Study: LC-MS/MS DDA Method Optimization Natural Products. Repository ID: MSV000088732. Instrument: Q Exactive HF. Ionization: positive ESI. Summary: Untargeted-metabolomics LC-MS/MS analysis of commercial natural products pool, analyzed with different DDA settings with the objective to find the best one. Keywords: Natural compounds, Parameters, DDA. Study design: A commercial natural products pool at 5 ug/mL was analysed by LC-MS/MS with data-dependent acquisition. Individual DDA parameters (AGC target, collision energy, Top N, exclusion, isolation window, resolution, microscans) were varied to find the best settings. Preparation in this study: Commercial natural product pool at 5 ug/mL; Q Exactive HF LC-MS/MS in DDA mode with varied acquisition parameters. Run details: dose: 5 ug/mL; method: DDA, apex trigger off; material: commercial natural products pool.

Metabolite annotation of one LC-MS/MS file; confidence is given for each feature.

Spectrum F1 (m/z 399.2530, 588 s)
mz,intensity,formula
107.0860,100,C8H11+
109.0653,92,C7H9O+
83.0862,69,C6H11+
111.0808,69,C7H11O+
145.1014,67,C11H13+
147.1171,58,C11H15+
93.0705,56,C7H9+
79.0549,52,C6H7+
133.1014,52,C10H13+
199.1482,51,C15H19+
119.0860,46,C9H11+
171.1168,43,C13H15+
131.0860,42,C10H11+
83.0497,41,C5H7O+
105.0702,40,C8H9+
121.1014,39,C9H13+
213.1272,38,C15H17O+ (loss of C10H18O3)
109.1017,37,C8H13+
95.0860,37,C7H11+
159.1170,37,C12H15+
173.1328,37,C13H17+
187.1483,35,C14H19+
Result: Ion formula C25H35O4+; adduct and structure open.

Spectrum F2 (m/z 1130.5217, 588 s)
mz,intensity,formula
232.9769,100,C9H7Cl2O3+
125.0601,35,C7H9O2+
107.0861,21,C8H11+
393.0508,20,
147.1172,17,C11H15+
143.0704,16,C7H11O3+
199.1485,14,C15H19+
83.0496,9,C5H7O+
165.1275,8,C11H17O+
231.1232,7,C11H19O5+
109.0651,7,C7H9O+
119.0856,6,C9H11+
111.0808,6,C7H11O+
101.0600,5,C5H9O2+
145.1012,5,C11H13+
159.1172,5,C12H15+
233.0038,4,
123.0805,4,C8H11O+
105.0703,4,C8H9+
97.0652,4,C6H9O+
198.0071,4,
175.1482,4,C13H19+
Result: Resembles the [M+NH4]+ spectrum of Fidaxomicin (CCc1c(Cl)c(O)c(Cl)c(O)c1C(=O)OC1C(C)OC(OCC2=CC=CCC(O)C(C)=CC(CC)C(OC3OC(C)(C)C(OC(=O)C(C)C)C(O)C3O)C(C)=CC(C)=CCC(C(C)O)OC2=O)C(OC)C1O, m/z 1074.4590); the precursor differs by +C4H8. 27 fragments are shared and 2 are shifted. That gives C56H82Cl2O18 ([M+NH4]+).

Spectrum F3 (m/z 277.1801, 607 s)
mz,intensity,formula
235.1694,100,C15H23O2+ (loss of C2H2O)
277.1808,55,precursor
179.1062,19,C11H15O2+ (loss of C6H10O)
57.0705,19,C4H9+
95.0860,6,C7H11+ (loss of C10H14O3)
93.0700,6,C7H9+ (loss of C10H16O3)
123.0444,5,C7H7O2+ (loss of C10H18O)
76.8989,4,
147.1181,4,
Result: Ion formula C17H25O3+; adduct and structure open. Possibly formed in the source.

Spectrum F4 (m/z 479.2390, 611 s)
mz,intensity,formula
237.0870,100,C11H13N2O4+
136.0394,76,C7H6NO2+
191.0810,13,C10H11N2O2+
154.0499,11,C7H8NO3+
343.2214,10,
155.1063,6,C9H15O2+
74.0604,6,C3H8NO+
209.0916,6,C10H13N2O3+
206.0818,4,
405.6873,3,
74.0971,3,
82.9506,3,
Result: Ion C24H35N2O8+, likely [M+H]+ of C24H34N2O8; structure open.

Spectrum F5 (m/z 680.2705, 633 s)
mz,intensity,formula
95.0860,100,C7H11+
151.0755,98,C9H11O2+
288.0508,91,C14H10NO6+
123.0807,75,C8H11O+
107.0861,63,C8H11+
349.0940,60,
662.3969,40,
135.0806,34,C9H11O+
109.1020,30,C8H13+
179.1064,29,C11H15O2+
260.0541,28,C10H12O8+•
163.1119,25,C11H15O+
109.0652,25,C7H9O+
93.0704,24,C7H9+
406.1284,24,C23H20NO6+
95.0498,21,C6H7O+
301.0720,21,C16H13O6+
350.1012,21,C17H18O8+•
218.1588,20,
348.0860,20,
145.1013,17,C11H13+
137.0963,16,C9H13O+
Result: Ion formula C36H42NO12+; adduct and structure open. Likely class: Naphthofurans.

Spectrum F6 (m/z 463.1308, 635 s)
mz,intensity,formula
299.0616,100,C16H13NO3S+•
225.0431,79,
223.0638,53,
91.0579,22,C4H11S+
285.0100,19,
167.0552,19,
283.0307,13,C15H9NO3S+•
73.0475,13,
355.0695,11,C19H10F3N2O2+ (loss of C4H12OS)
227.0209,6,
281.0514,6,
359.0269,4,
149.0447,4,
114.0741,3,
190.0713,3,
Result: Ion formula C23H22F3N2O3S+; adduct and structure open.

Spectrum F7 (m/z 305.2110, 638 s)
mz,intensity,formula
109.1015,100,C8H13+ (loss of C11H16O3)
123.1171,49,C9H15+ (loss of C10H14O3)
69.0342,34,C4H5O+
95.0496,34,C6H7O+
81.0704,30,C6H9+
93.0704,29,C7H9+
121.1014,26,C9H13+ (loss of C10H16O3)
107.0859,24,C8H11+ (loss of C11H18O3)
67.0549,20,C5H7+
119.0858,20,C9H11+ (loss of C10H18O3)
73.0654,17,C4H9O+
151.1117,17,C10H15O+ (loss of C9H14O2)
95.0860,16,C7H11+
135.0806,15,C9H11O+ (loss of C10H18O2)
85.0653,13,C5H9O+
105.0703,13,C8H9+
109.0652,13,C7H9O+ (loss of C12H20O2)
79.0548,13,C6H7+
123.0808,12,C8H11O+ (loss of C11H18O2)
137.0599,11,C8H9O2+ (loss of C11H20O)
133.1014,11,C10H13+ (loss of C9H16O3)
121.0650,11,C8H9O+ (loss of C11H20O2)
Result: Ion formula C19H29O3+; adduct and structure open.

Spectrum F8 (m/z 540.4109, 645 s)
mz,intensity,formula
73.0290,100,C3H5O2+
89.0603,84,C4H9O2+
57.0706,32,C4H9+
71.0862,31,C5H11+
133.0865,30,C6H13O3+
74.0971,25,
85.1018,18,C6H13+
64.9781,12,
303.3153,10,
73.0655,9,C4H9O+
200.9538,8,
303.3504,6,
177.1114,6,
322.0685,5,
117.0547,5,C5H9O3+
79.9929,4,
Result: Ion formula C27H58NO9+; adduct and structure open.

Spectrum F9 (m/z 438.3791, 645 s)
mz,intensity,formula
89.0602,100,
133.0861,57,
74.0970,23,
239.1492,22,C10H23O6+ (loss of C13H29N)
57.0706,12,C4H9+
71.0860,10,C5H11+
85.1017,6,C6H13+
177.1127,4,
421.8797,4,
303.3228,4,
55.9593,4,
350.3497,3,
398.7521,3,
108.9954,3,
Result: Ion formula C23H52NO6+; adduct and structure open. Likely class: Organooxygen compounds.

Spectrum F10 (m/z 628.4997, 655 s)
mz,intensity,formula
89.0602,100,C4H9O2+
133.0861,47,C6H13O3+
71.0862,20,C5H11+
57.0706,14,C4H9+
85.1017,11,C6H13+
177.1125,10,C8H17O4+
87.0447,7,C4H7O2+
73.0655,6,C4H9O+
74.0970,6,
117.0912,5,C6H13O2+
130.0869,4,
Result: Ion C32H70NO10+, likely [M+NH4]+ of C32H66O10; structure open.
Candidates for C32H66O10 [M+NH4]+, with the chance of each: 0.50 CCCCCCCCCCCCCCOCCOCCOCCOCCOCCOCCOCCOCCOCCO; 0.50 something else

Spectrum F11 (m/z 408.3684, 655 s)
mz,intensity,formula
89.0602,100,
195.1228,44,C8H19O5+
133.0861,38,
74.0970,34,
303.3266,14,
177.1119,12,
107.0705,7,C4H11O3+
57.0705,7,C4H9+
71.0862,7,C5H11+
73.0290,6,C3H5O2+
151.0964,5,C6H15O4+
99.0905,4,
Result: Ion formula C22H50NO5+; adduct and structure open.

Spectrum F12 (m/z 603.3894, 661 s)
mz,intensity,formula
125.0963,100,C8H13O+
149.0962,92,C10H13O+
107.0859,57,C8H11+
133.1013,22,C10H13+
123.0807,22,C8H11O+
85.0290,20,C4H5O2+
167.1069,19,C10H15O2+
111.0808,19,C7H11O+
161.0963,18,C11H13O+
109.0652,16,C7H9O+
121.1015,15,C9H13+
109.1017,14,C8H13+
95.0860,14,C7H11+
247.1695,13,C16H23O2+
57.0342,13,C3H5O+
121.0650,12,C8H9O+
119.0858,12,C9H11+
163.1122,12,C11H15O+
93.0704,11,C7H9+
83.0862,11,C6H11+
135.0806,11,C9H11O+
189.1271,11,C13H17O+
Result: Best ion formula, uncertain: C35H55O8+.
